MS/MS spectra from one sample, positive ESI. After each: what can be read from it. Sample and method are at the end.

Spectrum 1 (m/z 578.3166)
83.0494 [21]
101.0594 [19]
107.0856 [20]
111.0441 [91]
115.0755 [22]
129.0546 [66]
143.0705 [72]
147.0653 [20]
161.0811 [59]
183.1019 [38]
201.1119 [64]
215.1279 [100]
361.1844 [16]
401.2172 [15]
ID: C27H48NO12+; most likely C27H44O12 as [M+NH4]+. No structure assigned. Class: Carboxylic acids and derivatives. Confidence 0.93. Observed at 9.5 min.
Ranked candidates for C27H44O12 [M+NH4]+: COC(=O)CCCCC(=O)OCCCCOC(=O)CCCCC(=O)OCCCCOC(=O)CCCCC(=O)O (in silico) 0.15 | something else 0.85
Peak formulas, by exact mass: 83.0494 = C5H7O+ | 101.0594 = C5H9O2+ | 107.0856 = C8H11+ | 111.0441 = C6H7O2+ | 115.0755 = C6H11O2+ | 129.0546 = C6H9O3+ | 143.0705 = C7H11O3+ | 147.0653 = C6H11O4+ | 161.0811 = C7H13O4+ | 183.1019 = C10H15O3+ | 201.1119 = C10H17O4+ | 215.1279 = C11H19O4+ | 401.2172 = C20H33O8+ (loss of C7H15NO4)

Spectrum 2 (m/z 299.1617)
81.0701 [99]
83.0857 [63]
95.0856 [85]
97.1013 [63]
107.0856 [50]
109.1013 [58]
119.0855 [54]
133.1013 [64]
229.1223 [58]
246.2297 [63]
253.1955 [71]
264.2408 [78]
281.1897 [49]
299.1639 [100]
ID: The ion is C17H24NaO3+. Another ion of the same compound would help confirm this. Confidence 0.95. Observed at 10.4 min.
Peak formulas, by exact mass: 81.0701 = C6H9+ | 83.0857 = C6H11+ | 95.0856 = C7H11+ | 97.1013 = C7H13+ | 107.0856 = C8H11+ (loss of C9H13NaO3) | 109.1013 = C8H13+ (loss of C9H11NaO3) | 119.0855 = C9H11+ (loss of C8H13NaO3) | 133.1013 = C10H13+ (loss of C7H11NaO3) | 229.1223 = C15H17O2+ (loss of C2H7NaO) | 299.1639 = precursor

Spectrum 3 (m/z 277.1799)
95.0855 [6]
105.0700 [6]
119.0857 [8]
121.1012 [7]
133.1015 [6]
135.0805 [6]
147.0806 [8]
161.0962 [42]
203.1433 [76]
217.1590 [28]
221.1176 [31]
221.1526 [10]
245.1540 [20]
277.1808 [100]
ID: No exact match. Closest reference: Terrecyclic Acid, C=C1C(=O)CC2C3CCC(C(=O)O)C12CC3(C)C ([M+H]+ 249.1485), shifted by +28.0313 (+C2H4). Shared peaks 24, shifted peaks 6. Ion C17H25O3+, neutral C17H24O3. Treat the relationship as a lead only. Observed at 10.5 min.
Peak formulas, by exact mass: 95.0855 = C7H11+ (loss of C10H14O3) | 105.0700 = C8H9+ (loss of C9H16O3) | 119.0857 = C9H11+ (loss of C8H14O3) | 121.1012 = C9H13+ (loss of C8H12O3) | 133.1015 = C10H13+ (loss of C7H12O3) | 147.0806 = C10H11O+ (loss of C7H14O2) | 161.0962 = C11H13O+ (loss of C6H12O2) | 203.1433 = C14H19O+ (loss of C3H6O2) | 217.1590 = C15H21O+ (loss of C2H4O2) | 221.1176 = C13H17O3+ (loss of C4H8) | 277.1808 = precursor

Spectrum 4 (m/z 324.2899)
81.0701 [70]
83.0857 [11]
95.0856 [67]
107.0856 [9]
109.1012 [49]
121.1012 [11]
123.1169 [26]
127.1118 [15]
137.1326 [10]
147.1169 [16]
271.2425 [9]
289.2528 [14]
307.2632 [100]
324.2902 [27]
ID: The ion is C20H38NO2+. Confidence 1.00. Observed at 10.5 min.
Peak formulas, by exact mass: 81.0701 = C6H9+ | 83.0857 = C6H11+ | 95.0856 = C7H11+ | 107.0856 = C8H11+ | 109.1012 = C8H13+ | 121.1012 = C9H13+ | 123.1169 = C9H15+ | 127.1118 = C8H15O+ (loss of C12H23NO) | 137.1326 = C10H17+ (loss of C10H21NO2) | 147.1169 = C11H15+ (loss of C9H23NO2) | 271.2425 = C20H31+ (loss of 2 H2O + NH3) | 289.2528 = C20H33O+ (loss of H2O + NH3) | 307.2632 = C20H35O2+ (loss of NH3) | 324.2902 = precursor

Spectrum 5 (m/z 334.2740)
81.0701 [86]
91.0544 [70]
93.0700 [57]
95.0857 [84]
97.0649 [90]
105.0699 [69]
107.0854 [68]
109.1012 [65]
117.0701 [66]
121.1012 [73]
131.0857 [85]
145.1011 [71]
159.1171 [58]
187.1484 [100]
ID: C21H36NO2+; most likely C21H32O2 as [M+NH4]+. No structure assigned. Confidence 0.83. Observed at 10.6 min.
Peak formulas, by exact mass: 81.0701 = C6H9+ | 91.0544 = C7H7+ | 93.0700 = C7H9+ | 95.0857 = C7H11+ | 97.0649 = C6H9O+ | 105.0699 = C8H9+ | 107.0854 = C8H11+ | 109.1012 = C8H13+ | 117.0701 = C9H9+ | 121.1012 = C9H13+ | 131.0857 = C10H11+ | 145.1011 = C11H13+ (loss of C10H23NO2) | 159.1171 = C12H15+ (loss of C9H21NO2) | 187.1484 = C14H19+ (loss of C7H17NO2)

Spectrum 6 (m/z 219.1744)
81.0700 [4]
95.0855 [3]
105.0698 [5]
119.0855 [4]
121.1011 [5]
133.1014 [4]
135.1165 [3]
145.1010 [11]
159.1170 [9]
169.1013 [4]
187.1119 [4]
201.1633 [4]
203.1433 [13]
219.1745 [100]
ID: The ion is C15H23O+. Confidence 1.00. Observed at 10.6 min.
Peak formulas, by exact mass: 81.0700 = C6H9+ (loss of C9H14O) | 95.0855 = C7H11+ (loss of C8H12O) | 105.0698 = C8H9+ (loss of C7H14O) | 119.0855 = C9H11+ (loss of C6H12O) | 121.1011 = C9H13+ (loss of C6H10O) | 133.1014 = C10H13+ (loss of C5H10O) | 135.1165 = C10H15+ (loss of C5H8O) | 145.1010 = C11H13+ (loss of C4H10O) | 159.1170 = C12H15+ (loss of C3H8O) | 201.1633 = C15H21+ (loss of H2O) | 203.1433 = C14H19O+ (loss of CH4) | 219.1745 = precursor

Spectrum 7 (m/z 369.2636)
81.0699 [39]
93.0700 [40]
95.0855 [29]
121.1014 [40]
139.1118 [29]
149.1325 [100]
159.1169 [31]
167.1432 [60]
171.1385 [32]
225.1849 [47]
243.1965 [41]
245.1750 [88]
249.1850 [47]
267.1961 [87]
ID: The ion is C21H37O5+. Confidence 0.97. Observed at 10.8 min.
Peak formulas, by exact mass: 81.0699 = C6H9+ | 93.0700 = C7H9+ | 95.0855 = C7H11+ | 121.1014 = C9H13+ | 139.1118 = C9H15O+ | 149.1325 = C11H17+ | 159.1169 = C12H15+ | 167.1432 = C11H19O+ | 171.1385 = C10H19O2+ (loss of C11H18O3) | 225.1849 = C14H25O2+ (loss of C7H12O3) | 243.1965 = C14H27O3+ (loss of C7H10O2) | 245.1750 = C13H25O4+ (loss of C8H12O) | 249.1850 = C16H25O2+ (loss of C5H12O3) | 267.1961 = C16H27O3+ (loss of C5H10O2)

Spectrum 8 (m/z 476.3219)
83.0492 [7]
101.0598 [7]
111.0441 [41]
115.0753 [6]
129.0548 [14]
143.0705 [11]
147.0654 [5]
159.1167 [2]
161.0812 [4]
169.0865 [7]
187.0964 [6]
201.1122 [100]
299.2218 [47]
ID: The ion is C24H46NO8+. Confidence 0.99. Observed at 10.8 min.
Peak formulas, by exact mass: 83.0492 = C5H7O+ | 101.0598 = C5H9O2+ | 111.0441 = C6H7O2+ | 115.0753 = C6H11O2+ | 129.0548 = C6H9O3+ | 143.0705 = C7H11O3+ | 147.0654 = C6H11O4+ | 169.0865 = C9H13O3+ | 187.0964 = C9H15O4+ | 201.1122 = C10H17O4+ | 299.2218 = C17H31O4+ (loss of C7H15NO4)

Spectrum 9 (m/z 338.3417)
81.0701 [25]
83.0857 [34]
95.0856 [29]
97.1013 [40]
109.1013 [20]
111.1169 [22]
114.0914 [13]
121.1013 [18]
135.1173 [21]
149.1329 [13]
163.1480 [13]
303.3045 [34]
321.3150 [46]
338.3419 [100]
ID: C22H44NO+; most likely C22H43NO as [M+H]+. No structure assigned. Class: Fatty Acyls. Confidence 0.96. Observed at 12.2 min.
Peak formulas, by exact mass: 81.0701 = C6H9+ | 83.0857 = C6H11+ | 95.0856 = C7H11+ | 97.1013 = C7H13+ | 109.1013 = C8H13+ | 111.1169 = C8H15+ | 114.0914 = C6H12NO+ | 121.1013 = C9H13+ | 135.1173 = C10H15+ | 149.1329 = C11H17+ (loss of C11H27NO) | 163.1480 = C12H19+ (loss of C10H25NO) | 303.3045 = C22H39+ (loss of H2O + NH3) | 321.3150 = C22H41O+ (loss of NH3) | 338.3419 = precursor

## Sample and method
Source given for the study: Ocean Environmental Samples
MS platform: Q Exactive
Study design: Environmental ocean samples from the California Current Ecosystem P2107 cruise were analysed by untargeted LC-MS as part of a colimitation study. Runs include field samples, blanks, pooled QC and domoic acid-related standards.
Method: Q Exactive
Dataset: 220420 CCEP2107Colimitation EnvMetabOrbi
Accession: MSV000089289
